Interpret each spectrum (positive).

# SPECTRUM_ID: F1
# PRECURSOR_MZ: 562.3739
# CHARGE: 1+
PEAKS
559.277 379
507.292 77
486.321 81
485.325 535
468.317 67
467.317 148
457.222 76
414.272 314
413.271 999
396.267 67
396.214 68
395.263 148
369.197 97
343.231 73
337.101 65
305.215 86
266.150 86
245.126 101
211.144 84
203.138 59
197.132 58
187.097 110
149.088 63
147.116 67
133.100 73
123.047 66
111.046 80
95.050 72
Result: The ion is C32H52NO7+. Retention 6.7 min.
Peak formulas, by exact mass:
  486.321 C29H44NO5+ (loss of C3H8O2)
  485.325 C30H45O5+ (loss of C2H7NO2)
  467.317 C30H43O4+ (loss of C2H9NO3)
  413.271 C29H35NO+•
  197.132 C15H17+
  187.097 C9H15O4+
  147.116 C11H15+
  95.050 C6H7O+

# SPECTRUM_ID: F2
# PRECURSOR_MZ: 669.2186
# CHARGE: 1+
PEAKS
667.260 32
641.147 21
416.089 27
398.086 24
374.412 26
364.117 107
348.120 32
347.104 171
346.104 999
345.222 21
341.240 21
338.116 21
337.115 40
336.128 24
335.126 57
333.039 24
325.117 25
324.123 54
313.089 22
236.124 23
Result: The ion is C38H34N2NaO8+. Retention 6.9 min.
Peak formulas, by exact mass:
  364.117 C19H19NNaO5+
  347.104 C23H16NaO2+
  346.104 C18H18O7+•
  335.126 C19H20NaO4+
  324.123 C19H18NO4+

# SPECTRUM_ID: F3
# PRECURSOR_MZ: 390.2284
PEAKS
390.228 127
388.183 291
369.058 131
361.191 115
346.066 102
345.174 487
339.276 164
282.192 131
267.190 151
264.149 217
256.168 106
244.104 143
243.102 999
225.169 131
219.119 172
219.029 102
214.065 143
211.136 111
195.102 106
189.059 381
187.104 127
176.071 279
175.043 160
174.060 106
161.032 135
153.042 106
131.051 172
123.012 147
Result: No annotation. Retention 7.2 min.

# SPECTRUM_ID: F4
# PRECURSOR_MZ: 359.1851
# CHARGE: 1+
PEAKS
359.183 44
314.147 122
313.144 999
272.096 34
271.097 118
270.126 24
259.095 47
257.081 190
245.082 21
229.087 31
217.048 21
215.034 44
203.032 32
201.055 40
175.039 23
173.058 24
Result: Ion C21H27O5+, likely [M+H]+ of C21H26O5; structure open. Likely class: Coumarins and derivatives. Retention 8.1 min.
Peak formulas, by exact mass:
  359.183 precursor
  313.144 C19H21O4+ (loss of C2H6O)
  271.097 C16H15O4+ (loss of C5H12O)
  257.081 C15H13O4+
  215.034 C12H7O4+
  201.055 C12H9O3+

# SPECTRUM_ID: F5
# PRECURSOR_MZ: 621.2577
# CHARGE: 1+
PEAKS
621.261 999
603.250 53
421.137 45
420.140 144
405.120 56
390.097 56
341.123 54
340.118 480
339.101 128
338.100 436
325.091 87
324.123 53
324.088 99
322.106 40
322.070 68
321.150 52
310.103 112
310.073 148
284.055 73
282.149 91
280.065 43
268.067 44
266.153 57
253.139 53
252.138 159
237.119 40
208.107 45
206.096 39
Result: Level 4: C30H33FN8O6 | [M+H]+. Retention 8.2 min.
Peak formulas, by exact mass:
  621.261 precursor
  421.137 C19H17N8O4+
  325.091 C22H12FNO+•
  324.123 C19H18NO4+
  322.106 C12H13FN7O3+
  322.070 C11H9FN7O4+
  321.150 C18H22FO4+
  284.055 C15H10NO5+
  237.119 C7H17N4O5+
  206.096 C15H12N+

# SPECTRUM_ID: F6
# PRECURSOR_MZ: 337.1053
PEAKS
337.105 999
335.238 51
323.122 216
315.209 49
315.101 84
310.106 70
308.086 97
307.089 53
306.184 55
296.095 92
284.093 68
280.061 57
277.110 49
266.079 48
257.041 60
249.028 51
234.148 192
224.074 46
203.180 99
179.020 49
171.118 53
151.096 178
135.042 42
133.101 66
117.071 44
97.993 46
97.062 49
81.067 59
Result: No confident match or formula. Retention 8.3 min.

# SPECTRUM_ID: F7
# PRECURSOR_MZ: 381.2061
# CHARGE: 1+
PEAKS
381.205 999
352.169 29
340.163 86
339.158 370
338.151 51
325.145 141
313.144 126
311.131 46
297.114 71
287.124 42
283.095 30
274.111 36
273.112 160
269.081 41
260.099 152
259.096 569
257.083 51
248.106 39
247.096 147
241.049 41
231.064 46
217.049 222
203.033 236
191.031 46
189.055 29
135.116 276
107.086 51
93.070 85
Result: Ion formula probably C24H29O4+. Retention 8.6 min.
Peak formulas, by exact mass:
  381.205 precursor
  339.158 C21H23O4+ (loss of C3H6)
  313.144 C19H21O4+ (loss of C5H8)
  273.112 C16H17O4+
  269.081 C16H13O4+
  259.096 C15H15O4+
  247.096 C14H15O4+
  241.049 C14H9O4+
  217.049 C12H9O4+
  203.033 C11H7O4+
  189.055 C11H9O3+
  135.116 C10H15+
  107.086 C8H11+
  93.070 C7H9+

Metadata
Organism: Citrus sinensis
Instrument: maXis 4G
Preparation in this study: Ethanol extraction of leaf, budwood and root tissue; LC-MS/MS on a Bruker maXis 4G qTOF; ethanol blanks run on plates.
Sample: material: Roots; extract: ethanol; strain: Hamlin scion; genotype: rootstock Swingle; setting: orchard grove; disease rating: 1; health: Survivor
Data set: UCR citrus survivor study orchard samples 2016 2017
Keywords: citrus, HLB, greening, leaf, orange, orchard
